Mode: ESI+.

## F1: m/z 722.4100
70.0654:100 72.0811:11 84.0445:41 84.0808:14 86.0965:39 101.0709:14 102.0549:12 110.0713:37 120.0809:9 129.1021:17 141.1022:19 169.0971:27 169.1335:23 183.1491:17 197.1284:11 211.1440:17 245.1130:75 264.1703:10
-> Likely formula C34H55N7O10 ([M+H]+, ion C34H56N7O10+). Confidence 0.91. tR 245 s.
Peak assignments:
  70.0654 = C4H8N+
  72.0811 = C4H10N+
  84.0445 = C4H6NO+
  84.0808 = C5H10N+
  86.0965 = C5H12N+
  101.0709 = C4H9N2O+
  102.0549 = C4H8NO2+
  110.0713 = C5H8N3+
  120.0809 = C8H10N+
  129.1021 = C6H13N2O+
  141.1022 = C7H13N2O+
  169.0971 = C8H13N2O2+
  169.1335 = C9H17N2O+
  183.1491 = C10H19N2O+
  197.1284 = C10H17N2O2+
  211.1440 = C11H19N2O2+
  245.1130 = C10H17N2O5+
  264.1703 = C14H22N3O2+
Structure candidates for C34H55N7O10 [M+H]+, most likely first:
  CC(C)CC(NC(=O)C1CCCN1C(=O)C(C)N)C(=O)N1CCCC1C(=O)NC(C(=O)N1CCCC1C(=O)NC(CCC(=O)O)C(=O)O)C(C)C (in silico) (17%)
  not listed (83%)

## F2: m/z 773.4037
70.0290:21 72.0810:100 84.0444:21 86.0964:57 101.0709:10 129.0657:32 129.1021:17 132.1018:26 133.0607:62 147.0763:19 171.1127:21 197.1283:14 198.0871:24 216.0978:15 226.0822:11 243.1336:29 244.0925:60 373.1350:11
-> Likely formula C33H56N8O13 ([M+H]+, ion C33H57N8O13+). Confidence 0.92. tR 239 s.
Peak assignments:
  70.0290 = C3H4NO+
  72.0810 = C4H10N+
  84.0444 = C4H6NO+
  86.0964 = C5H12N+
  101.0709 = C4H9N2O+
  129.0657 = C5H9N2O2+
  129.1021 = C6H13N2O+
  132.1018 = C6H14NO2+
  133.0607 = C4H9N2O3+
  147.0763 = C5H11N2O3+
  171.1127 = C8H15N2O2+
  197.1283 = C10H17N2O2+
  198.0871 = C8H12N3O3+
  216.0978 = C8H14N3O4+
  226.0822 = C9H12N3O4+
  243.1336 = C11H19N2O4+
  244.0925 = C9H14N3O5+

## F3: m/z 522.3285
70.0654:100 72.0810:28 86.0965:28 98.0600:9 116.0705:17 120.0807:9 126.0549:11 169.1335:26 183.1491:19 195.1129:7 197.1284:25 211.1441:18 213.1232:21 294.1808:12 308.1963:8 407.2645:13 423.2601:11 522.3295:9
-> Likely formula C26H43N5O6 ([M+H]+, ion C26H44N5O6+). Confidence 0.92. tR 246 s.
Peak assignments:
  70.0654 = C4H8N+
  72.0810 = C4H10N+
  86.0965 = C5H12N+
  98.0600 = C5H8NO+
  116.0705 = C5H10NO2+
  120.0807 = C8H10N+
  126.0549 = C6H8NO2+
  169.1335 = C9H17N2O+
  183.1491 = C10H19N2O+
  195.1129 = C10H15N2O2+
  197.1284 = C10H17N2O2+
  211.1441 = C11H19N2O2+
  213.1232 = C10H17N2O3+
  294.1808 = C15H24N3O3+
  308.1963 = C16H26N3O3+
  407.2645 = C21H35N4O4+
  423.2601 = C21H35N4O5+ (C5H9NO lost)
  522.3295 = precursor

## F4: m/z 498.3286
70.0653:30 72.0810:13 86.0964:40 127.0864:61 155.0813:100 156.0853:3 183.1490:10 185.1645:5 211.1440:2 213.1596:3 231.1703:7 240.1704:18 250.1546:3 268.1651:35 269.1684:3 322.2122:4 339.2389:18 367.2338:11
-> Likely formula C24H43N5O6 ([M+H]+, ion C24H44N5O6+). Confidence 0.99. tR 258 s.
Peak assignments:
  70.0653 = C4H8N+
  72.0810 = C4H10N+
  86.0964 = C5H12N+
  127.0864 = C6H11N2O+
  155.0813 = C7H11N2O2+
  183.1490 = C10H19N2O+
  185.1645 = C10H21N2O+
  231.1703 = C11H23N2O3+
  240.1704 = C12H22N3O2+
  268.1651 = C13H22N3O3+
  339.2389 = C17H31N4O3+
  367.2338 = C18H31N4O4+

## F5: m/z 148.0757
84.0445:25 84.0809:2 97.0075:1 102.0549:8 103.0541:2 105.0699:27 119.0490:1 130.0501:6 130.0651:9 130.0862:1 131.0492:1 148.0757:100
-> The ion is C9H10NO+. Confidence 1.00. tR 254 s.
Peak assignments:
  84.0445 = C4H6NO+ (C5H4 lost)
  103.0541 = C8H7+ (CH3NO lost)
  105.0699 = C8H9+ (HNCO lost)
  130.0651 = C9H8N+ (H2O lost)
  148.0757 = precursor

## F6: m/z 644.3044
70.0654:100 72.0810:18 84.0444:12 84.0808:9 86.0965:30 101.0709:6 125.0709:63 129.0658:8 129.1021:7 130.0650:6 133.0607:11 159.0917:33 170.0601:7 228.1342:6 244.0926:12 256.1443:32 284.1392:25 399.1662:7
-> Likely formula C30H41N7O9 ([M+H]+, ion C30H42N7O9+). Confidence 0.90. tR 232 s.
Peak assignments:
  70.0654 = C4H8N+
  72.0810 = C4H10N+
  84.0444 = C4H6NO+
  84.0808 = C5H10N+
  86.0965 = C5H12N+
  101.0709 = C4H9N2O+
  125.0709 = C6H9N2O+
  129.0658 = C5H9N2O2+
  129.1021 = C6H13N2O+
  130.0650 = C9H8N+
  133.0607 = C4H9N2O3+
  159.0917 = C10H11N2+
  170.0601 = C11H8NO+
  228.1342 = C10H18N3O3+
  244.0926 = C9H14N3O5+
  256.1443 = C15H18N3O+
  284.1392 = C16H18N3O2+
Structure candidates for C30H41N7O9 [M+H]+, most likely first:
  CC(C)C(NC(=O)C(CCC(N)=O)NC(=O)C(CC(=O)O)NC(=O)C(Cc1c[nH]c2ccccc12)NC(=O)C1CCCN1)C(=O)O (in silico) (19%)
  not listed (81%)

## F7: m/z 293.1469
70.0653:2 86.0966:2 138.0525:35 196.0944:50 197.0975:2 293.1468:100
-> Likely formula C13H22N2O4 ([M+Na]+, ion C13H22N2NaO4+). Confidence 0.99. tR 247 s.
Peak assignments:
  70.0653 = C4H8N+
  86.0966 = C5H12N+
  138.0525 = C5H9NNaO2+
  196.0944 = C8H15NNaO3+ (C5H7NO lost)
  293.1468 = precursor
Structure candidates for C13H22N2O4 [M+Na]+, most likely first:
  CCC(C)C(NC(C)=O)C(=O)N1CCCC1C(=O)O (in silico) (6%)
  CC(=O)NC(CC(C)C)C(=O)N1CCCC1C(=O)O (4%)
  not listed (90%)

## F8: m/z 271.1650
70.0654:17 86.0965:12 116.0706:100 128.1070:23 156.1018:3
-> Likely formula C13H22N2O4 ([M+H]+, ion C13H23N2O4+). Confidence 1.00. tR 247 s.
Peak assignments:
  70.0654 = C4H8N+
  86.0965 = C5H12N+
  116.0706 = C5H10NO2+
  128.1070 = C7H14NO+
Structure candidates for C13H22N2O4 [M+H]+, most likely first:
  CC(=O)NC(CC(C)C)C(=O)N1CCCC1C(=O)O (10%)
  CCC(C)C(NC(C)=O)C(=O)N1CCCC1C(=O)O (in silico) (7%)
  not listed (83%)

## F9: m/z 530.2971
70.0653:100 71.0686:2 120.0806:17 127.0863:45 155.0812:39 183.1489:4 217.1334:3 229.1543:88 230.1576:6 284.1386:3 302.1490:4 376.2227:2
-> Likely formula C27H39N5O6 ([M+H]+, ion C27H40N5O6+). Confidence 1.00. tR 266 s.
Peak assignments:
  70.0653 = C4H8N+
  120.0806 = C8H10N+
  127.0863 = C6H11N2O+
  155.0812 = C7H11N2O2+
  229.1543 = C11H21N2O3+
Structure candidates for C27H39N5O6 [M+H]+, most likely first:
  CCC(C)C(NC(=O)C1CCCN1C(=O)C(Cc1ccccc1)NC(=O)C1CCCN1C(=O)CN)C(=O)O (49%)
  CC(C)CC(NC(=O)C1CCCN1C(=O)C(Cc1ccccc1)NC(=O)C1CCCN1C(=O)CN)C(=O)O (21%)
  not listed (30%)

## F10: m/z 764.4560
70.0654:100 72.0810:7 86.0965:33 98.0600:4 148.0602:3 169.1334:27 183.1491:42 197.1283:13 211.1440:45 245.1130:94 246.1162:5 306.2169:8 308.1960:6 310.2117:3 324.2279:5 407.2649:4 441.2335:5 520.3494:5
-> Likely formula C37H61N7O10 ([M+H]+, ion C37H62N7O10+). Class: Polypeptides. Confidence 0.93. tR 266 s.
Peak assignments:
  70.0654 = C4H8N+
  72.0810 = C4H10N+
  86.0965 = C5H12N+
  169.1334 = C9H17N2O+
  183.1491 = C10H19N2O+
  197.1283 = C10H17N2O2+
  211.1440 = C11H19N2O2+
  245.1130 = C10H17N2O5+
  306.2169 = C17H28N3O2+
  308.1960 = C16H26N3O3+
  324.2279 = C17H30N3O3+
  441.2335 = C20H33N4O7+

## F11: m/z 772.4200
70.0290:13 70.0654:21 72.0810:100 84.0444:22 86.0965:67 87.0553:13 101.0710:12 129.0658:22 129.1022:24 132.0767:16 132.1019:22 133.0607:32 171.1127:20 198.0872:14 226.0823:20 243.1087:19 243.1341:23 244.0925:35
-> The ion is C33H58N9O12+. Confidence 0.93. tR 237 s.
Peak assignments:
  70.0290 = C3H4NO+
  70.0654 = C4H8N+
  72.0810 = C4H10N+
  84.0444 = C4H6NO+
  86.0965 = C5H12N+
  87.0553 = C3H7N2O+
  101.0710 = C4H9N2O+
  129.0658 = C5H9N2O2+
  129.1022 = C6H13N2O+
  132.0767 = C4H10N3O2+
  132.1019 = C6H14NO2+
  133.0607 = C4H9N2O3+
  171.1127 = C8H15N2O2+
  198.0872 = C8H12N3O3+
  226.0823 = C9H12N3O4+
  243.1087 = C9H15N4O4+
  243.1341 = C11H19N2O4+
  244.0925 = C9H14N3O5+

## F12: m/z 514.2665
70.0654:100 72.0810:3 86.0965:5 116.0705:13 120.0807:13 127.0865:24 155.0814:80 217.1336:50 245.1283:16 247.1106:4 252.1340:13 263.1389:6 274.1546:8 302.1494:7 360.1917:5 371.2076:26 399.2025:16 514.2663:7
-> Likely formula C26H35N5O6 ([M+H]+, ion C26H36N5O6+). Confidence 1.00. tR 244 s.
Peak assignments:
  70.0654 = C4H8N+
  86.0965 = C5H12N+
  116.0705 = C5H10NO2+
  120.0807 = C8H10N+
  127.0865 = C6H11N2O+
  155.0814 = C7H11N2O2+
  217.1336 = C13H17N2O+
  245.1283 = C14H17N2O2+
  252.1340 = C12H18N3O3+
  263.1389 = C14H19N2O3+
  274.1546 = C15H20N3O2+
  302.1494 = C16H20N3O3+
  360.1917 = C19H26N3O4+
  371.2076 = C20H27N4O3+
  399.2025 = C21H27N4O4+
  514.2663 = precursor
Structure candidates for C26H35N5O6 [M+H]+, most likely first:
  O=C(NCC(=O)N1CCCC1C(=O)NC(Cc1ccccc1)C(=O)N1CCCC1C(=O)O)C1CCCN1 (in silico) (21%)
  not listed (79%)

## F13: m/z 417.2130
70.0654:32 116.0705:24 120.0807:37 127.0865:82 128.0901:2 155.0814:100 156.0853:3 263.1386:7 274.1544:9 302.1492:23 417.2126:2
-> Likely formula C21H28N4O5 ([M+H]+, ion C21H29N4O5+). Confidence 1.00. tR 238 s.
Peak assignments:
  70.0654 = C4H8N+
  116.0705 = C5H10NO2+
  120.0807 = C8H10N+
  127.0865 = C6H11N2O+
  155.0814 = C7H11N2O2+
  263.1386 = C14H19N2O3+
  274.1544 = C15H20N3O2+
  302.1492 = C16H20N3O3+
  417.2126 = precursor
Structure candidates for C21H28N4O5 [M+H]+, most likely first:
  NCC(=O)N1CCCC1C(=O)NC(Cc1ccccc1)C(=O)N1CCCC1C(=O)O (in silico) (21%)
  not listed (79%)

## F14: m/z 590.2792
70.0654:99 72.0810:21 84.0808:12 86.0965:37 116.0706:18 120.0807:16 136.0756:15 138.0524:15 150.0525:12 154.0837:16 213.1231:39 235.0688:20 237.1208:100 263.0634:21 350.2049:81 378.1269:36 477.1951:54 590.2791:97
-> Likely formula C26H41N5O9 ([M+Na]+, ion C26H41N5NaO9+). Confidence 0.99. tR 256 s.
Peak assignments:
  70.0654 = C4H8N+
  72.0810 = C4H10N+
  84.0808 = C5H10N+
  86.0965 = C5H12N+
  116.0706 = C5H10NO2+
  120.0807 = C8H10N+
  136.0756 = C8H10NO+
  138.0524 = C5H9NNaO2+
  150.0525 = C6H9NNaO2+
  154.0837 = C6H13NNaO2+
  213.1231 = C10H17N2O3+
  235.0688 = C9H12N2NaO4+
  237.1208 = C10H18N2NaO3+
  263.0634 = C10H12N2NaO5+
  350.2049 = C16H29N3NaO4+
  477.1951 = C20H30N4NaO8+
  590.2791 = precursor

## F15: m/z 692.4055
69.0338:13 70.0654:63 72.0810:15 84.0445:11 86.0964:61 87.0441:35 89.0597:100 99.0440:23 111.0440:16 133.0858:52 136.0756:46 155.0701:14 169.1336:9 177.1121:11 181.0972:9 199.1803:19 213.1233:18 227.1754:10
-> The ion is C30H62NO16+. Confidence 0.95. tR 257 s.
Peak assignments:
  69.0338 = C4H5O+
  87.0441 = C4H7O2+
  89.0597 = C4H9O2+
  99.0440 = C5H7O2+
  111.0440 = C6H7O2+
  133.0858 = C6H13O3+
  155.0701 = C8H11O3+
  177.1121 = C8H17O4+

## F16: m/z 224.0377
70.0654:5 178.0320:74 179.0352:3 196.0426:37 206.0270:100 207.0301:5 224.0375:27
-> Likely formula C10H9NO3S ([M+H]+, ion C10H10NO3S+). Confidence 0.93. tR 230 s.
Peak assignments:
  178.0320 = C9H8NOS+ (CH2O2 lost)
  196.0426 = C9H10NO2S+ (CO lost)
  206.0270 = C10H8NO2S+ (H2O lost)
  224.0375 = precursor
Structure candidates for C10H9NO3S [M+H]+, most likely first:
  Dihydroaeruginoic acid, O=C(O)C1CSC(c2ccccc2O)=N1 (13%)
  not listed (87%)

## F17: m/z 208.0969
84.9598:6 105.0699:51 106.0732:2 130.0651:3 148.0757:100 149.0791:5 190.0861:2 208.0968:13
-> Likely formula C11H13NO3 ([M+H]+, ion C11H14NO3+). Confidence 0.91. tR 254 s.
Peak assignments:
  105.0699 = C8H9+
  148.0757 = C9H10NO+ (C2H4O2 lost)
  208.0968 = precursor
Structure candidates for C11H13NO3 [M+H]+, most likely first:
  methyl 2-oxo-2-(2-phenylethylamino)acetate, COC(=O)C(=O)NCCc1ccccc1 (22%)
  3-oxo-3-(2-phenylethylamino)propanoic acid, O=C(O)CC(=O)NCCc1ccccc1 (in silico) (14%)
  not listed (64%)

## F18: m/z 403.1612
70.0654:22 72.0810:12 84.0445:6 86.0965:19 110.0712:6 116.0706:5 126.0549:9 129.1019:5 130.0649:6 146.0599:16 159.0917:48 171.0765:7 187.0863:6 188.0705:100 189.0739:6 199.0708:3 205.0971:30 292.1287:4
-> Likely formula C19H22N4O6 ([M+H]+, ion C19H23N4O6+). Confidence 0.91. tR 238 s.
Peak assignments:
  70.0654 = C4H8N+
  72.0810 = C4H10N+
  84.0445 = C4H6NO+
  86.0965 = C5H12N+
  110.0712 = C5H8N3+
  116.0706 = C5H10NO2+
  126.0549 = C6H8NO2+
  129.1019 = C6H13N2O+
  130.0649 = C9H8N+
  146.0599 = C9H8NO+
  159.0917 = C10H11N2+
  171.0765 = C7H11N2O3+
  187.0863 = C11H11N2O+
  188.0705 = C11H10NO2+
  205.0971 = C11H13N2O2+
Structure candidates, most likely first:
  O=C1CCC(C(=O)NC(CO)C(=O)NC(Cc2c[nH]c3ccccc23)C(=O)O)N1 as [M+H]+ (in silico) (10%)
  NC(CCC(=O)O)C(=O)NC(CO)C(=O)NC(Cc1c[nH]c2ccccc12)C(=O)O as [M+H-H2O]+ (4%)
  C=C(NC(C)=O)C(=O)NC(CO)C(=O)NC(Cc1c[nH]c2ccccc12)C(=O)O as [M+H]+ (in silico) (3%)
  not listed (83%)

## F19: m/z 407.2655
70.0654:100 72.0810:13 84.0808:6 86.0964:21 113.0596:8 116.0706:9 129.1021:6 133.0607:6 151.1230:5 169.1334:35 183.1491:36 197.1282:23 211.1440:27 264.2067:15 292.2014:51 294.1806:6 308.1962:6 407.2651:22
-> The ion is C21H35N4O4+. Confidence 1.00. tR 230 s.
Peak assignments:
  70.0654 = C4H8N+
  72.0810 = C4H10N+
  84.0808 = C5H10N+
  86.0964 = C5H12N+
  113.0596 = C6H9O2+
  116.0706 = C5H10NO2+
  129.1021 = C6H13N2O+
  133.0607 = C4H9N2O3+
  151.1230 = C9H15N2+
  169.1334 = C9H17N2O+
  183.1491 = C10H19N2O+
  197.1282 = C10H17N2O2+
  211.1440 = C11H19N2O2+
  264.2067 = C15H26N3O+
  292.2014 = C16H26N3O2+
  294.1806 = C15H24N3O3+
  308.1962 = C16H26N3O3+ (C5H9NO lost)
  407.2651 = precursor

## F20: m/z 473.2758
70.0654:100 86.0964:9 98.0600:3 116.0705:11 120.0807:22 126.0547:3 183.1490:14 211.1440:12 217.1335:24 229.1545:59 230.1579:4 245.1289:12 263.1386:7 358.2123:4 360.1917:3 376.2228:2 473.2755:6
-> Likely formula C25H36N4O5 ([M+H]+, ion C25H37N4O5+). Confidence 0.92. tR 264 s.
Peak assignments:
  70.0654 = C4H8N+
  86.0964 = C5H12N+
  116.0705 = C5H10NO2+
  120.0807 = C8H10N+
  183.1490 = C10H19N2O+
  211.1440 = C11H19N2O2+
  217.1335 = C13H17N2O+
  229.1545 = C11H21N2O3+
  245.1289 = C14H17N2O2+
  263.1386 = C14H19N2O3+
  473.2755 = precursor
Structure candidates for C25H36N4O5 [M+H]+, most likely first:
  CCC(C)C(NC(=O)C1CCCN1C(=O)C(Cc1ccccc1)NC(=O)C1CCCN1)C(=O)O (in silico) (16%)
  CC(C)CC(NC(=O)C1CCCN1C(=O)C(Cc1ccccc1)NC(=O)C1CCCN1)C(=O)O (in silico) (5%)
  not listed (79%)

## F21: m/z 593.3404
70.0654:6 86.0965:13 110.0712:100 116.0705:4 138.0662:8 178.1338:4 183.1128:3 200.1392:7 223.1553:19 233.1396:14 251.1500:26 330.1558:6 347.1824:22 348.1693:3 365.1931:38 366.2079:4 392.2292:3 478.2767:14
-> Likely formula C27H44N8O7 ([M+H]+, ion C27H45N8O7+). Confidence 1.00. tR 235 s.
Peak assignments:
  70.0654 = C4H8N+
  86.0965 = C5H12N+
  110.0712 = C5H8N3+
  116.0705 = C5H10NO2+
  138.0662 = C6H8N3O+
  200.1392 = C9H18N3O2+
  223.1553 = C11H19N4O+
  233.1396 = C12H17N4O+
  251.1500 = C12H19N4O2+
  365.1931 = C16H25N6O4+
  478.2767 = C22H36N7O5+

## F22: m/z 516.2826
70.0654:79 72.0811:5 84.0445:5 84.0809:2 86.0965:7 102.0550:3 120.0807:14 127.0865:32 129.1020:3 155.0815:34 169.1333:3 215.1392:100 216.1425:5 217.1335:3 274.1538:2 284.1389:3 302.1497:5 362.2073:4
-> Likely formula C26H37N5O6 ([M+H]+, ion C26H38N5O6+). Confidence 0.99. tR 255 s.
Peak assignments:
  70.0654 = C4H8N+
  72.0811 = C4H10N+
  84.0445 = C4H6NO+
  86.0965 = C5H12N+
  120.0807 = C8H10N+
  127.0865 = C6H11N2O+
  155.0815 = C7H11N2O2+
  215.1392 = C10H19N2O3+
  302.1497 = C16H20N3O3+
Structure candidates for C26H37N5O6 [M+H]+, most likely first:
  CC(C)C(NC(=O)C1CCCN1C(=O)C(Cc1ccccc1)NC(=O)C1CCCN1C(=O)CN)C(=O)O (in silico) (20%)
  not listed (80%)

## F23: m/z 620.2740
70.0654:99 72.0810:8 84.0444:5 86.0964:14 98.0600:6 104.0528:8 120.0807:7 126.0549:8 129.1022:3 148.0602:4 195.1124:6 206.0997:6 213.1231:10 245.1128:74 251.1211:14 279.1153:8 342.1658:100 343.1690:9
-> Likely formula C29H41N5O8S ([M+H]+, ion C29H42N5O8S+). Confidence 1.00. tR 244 s.
Peak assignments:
  70.0654 = C4H8N+
  72.0810 = C4H10N+
  84.0444 = C4H6NO+
  86.0964 = C5H12N+
  98.0600 = C5H8NO+
  104.0528 = C4H10NS+
  120.0807 = C8H10N+
  126.0549 = C6H8NO2+
  195.1124 = C10H15N2O2+
  206.0997 = C12H16NS+
  213.1231 = C10H17N2O3+
  245.1128 = C10H17N2O5+
  251.1211 = C13H19N2OS+
  279.1153 = C14H19N2O2S+
  342.1658 = C15H24N3O6+
Structure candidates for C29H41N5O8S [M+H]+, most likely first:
  CSCCC(N)C(=O)NC(Cc1ccccc1)C(=O)N1CCCC1C(=O)N1CCCC1C(=O)NC(CCC(=O)O)C(=O)O (in silico) (22%)
  not listed (78%)

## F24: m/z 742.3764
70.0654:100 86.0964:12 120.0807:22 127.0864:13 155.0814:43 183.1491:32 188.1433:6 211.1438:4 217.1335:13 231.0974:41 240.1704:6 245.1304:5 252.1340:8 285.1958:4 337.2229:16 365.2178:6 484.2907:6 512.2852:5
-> Likely formula C36H51N7O10 ([M+H]+, ion C36H52N7O10+). Confidence 0.96. tR 257 s.
Peak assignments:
  70.0654 = C4H8N+
  86.0964 = C5H12N+
  120.0807 = C8H10N+
  127.0864 = C6H11N2O+
  155.0814 = C7H11N2O2+
  183.1491 = C10H19N2O+
  188.1433 = C13H18N+
  211.1438 = C11H19N2O2+
  217.1335 = C13H17N2O+
  231.0974 = C9H15N2O5+
  240.1704 = C12H22N3O2+
  252.1340 = C12H18N3O3+

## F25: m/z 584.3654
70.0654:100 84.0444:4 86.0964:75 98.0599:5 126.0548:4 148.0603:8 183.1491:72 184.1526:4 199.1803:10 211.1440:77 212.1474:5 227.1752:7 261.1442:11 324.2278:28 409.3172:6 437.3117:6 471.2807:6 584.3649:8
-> Likely formula C28H49N5O8 ([M+H]+, ion C28H50N5O8+). Class: Polypeptides. Confidence 1.00. tR 264 s.
Peak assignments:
  70.0654 = C4H8N+
  86.0964 = C5H12N+
  98.0599 = C5H8NO+
  126.0548 = C6H8NO2+
  148.0603 = C5H10NO4+
  183.1491 = C10H19N2O+
  199.1803 = C11H23N2O+
  211.1440 = C11H19N2O2+
  227.1752 = C12H23N2O2+
  261.1442 = C11H21N2O5+
  324.2278 = C17H30N3O3+
  471.2807 = C22H39N4O7+
  584.3649 = precursor

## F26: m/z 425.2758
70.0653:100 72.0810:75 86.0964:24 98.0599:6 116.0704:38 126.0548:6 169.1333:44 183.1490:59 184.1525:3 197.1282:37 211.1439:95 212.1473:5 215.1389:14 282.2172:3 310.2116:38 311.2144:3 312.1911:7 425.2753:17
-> Likely formula C21H36N4O5 ([M+H]+, ion C21H37N4O5+). Confidence 1.00. tR 238 s.
Peak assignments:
  70.0653 = C4H8N+
  72.0810 = C4H10N+
  86.0964 = C5H12N+
  98.0599 = C5H8NO+
  116.0704 = C5H10NO2+
  126.0548 = C6H8NO2+
  169.1333 = C9H17N2O+
  183.1490 = C10H19N2O+
  197.1282 = C10H17N2O2+
  211.1439 = C11H19N2O2+
  215.1389 = C10H19N2O3+
  310.2116 = C16H28N3O3+
  312.1911 = C15H26N3O4+
  425.2753 = precursor
Structure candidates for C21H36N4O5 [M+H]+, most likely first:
  CC(C)CC(N)C(=O)N1CCCC1C(=O)NC(C(=O)N1CCCC1C(=O)O)C(C)C (in silico) (11%)
  CCC(C)C(N)C(=O)N1CCCC1C(=O)NC(C(=O)N1CCCC1C(=O)O)C(C)C (in silico) (3%)
  not listed (86%)

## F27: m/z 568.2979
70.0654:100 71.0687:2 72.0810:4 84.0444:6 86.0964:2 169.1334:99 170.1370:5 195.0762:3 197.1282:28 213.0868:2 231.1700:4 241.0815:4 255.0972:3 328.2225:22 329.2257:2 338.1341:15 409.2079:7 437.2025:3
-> Likely formula C26H41N5O9 ([M+H]+, ion C26H42N5O9+). Confidence 0.99. tR 255 s.
Peak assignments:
  70.0654 = C4H8N+
  72.0810 = C4H10N+
  84.0444 = C4H6NO+
  169.1334 = C9H17N2O+
  197.1282 = C10H17N2O2+
  241.0815 = C10H13N2O5+
  328.2225 = C16H30N3O4+
  338.1341 = C15H20N3O6+
  409.2079 = C19H29N4O6+
Structure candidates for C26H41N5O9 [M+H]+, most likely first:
  CC(C)CC(NC(=O)C(NC(=O)C1CCCN1C(=O)C(CCC(=O)O)NC(=O)C1CCC(=O)N1)C(C)C)C(=O)O (in silico) (12%)
  not listed (88%)

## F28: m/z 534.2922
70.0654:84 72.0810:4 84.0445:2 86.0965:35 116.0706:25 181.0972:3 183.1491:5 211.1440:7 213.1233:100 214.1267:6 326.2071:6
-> Likely formula C26H39N5O7 ([M+H]+, ion C26H40N5O7+). Confidence 0.96. tR 242 s.
Peak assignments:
  70.0654 = C4H8N+
  72.0810 = C4H10N+
  86.0965 = C5H12N+
  116.0706 = C5H10NO2+
  183.1491 = C10H19N2O+
  211.1440 = C11H19N2O2+
  213.1233 = C10H17N2O3+
  326.2071 = C16H28N3O4+

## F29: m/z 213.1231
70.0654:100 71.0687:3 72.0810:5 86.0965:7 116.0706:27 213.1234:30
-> Likely formula C10H16N2O3 ([M+H]+, ion C10H17N2O3+). Class: Carboxylic acids and derivatives. Confidence 1.00. tR 239 s.
Peak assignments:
  70.0654 = C4H8N+
  72.0810 = C4H10N+
  86.0965 = C5H12N+
  116.0706 = C5H10NO2+ (C5H7NO lost)
  213.1234 = precursor
Structure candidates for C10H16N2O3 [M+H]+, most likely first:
  Pro-Pro, O=C(O)C1CCCN1C(=O)C1CCCN1 (36%)
  not listed (64%)

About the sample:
Sample origin: Escherichia coli
Instrument: Q Exactive
Preparation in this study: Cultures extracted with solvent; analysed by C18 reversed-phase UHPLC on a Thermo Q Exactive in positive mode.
Method: C18 RP-UHPLC positive, Q Exactive
Study: cheese cultures - Jan 2018
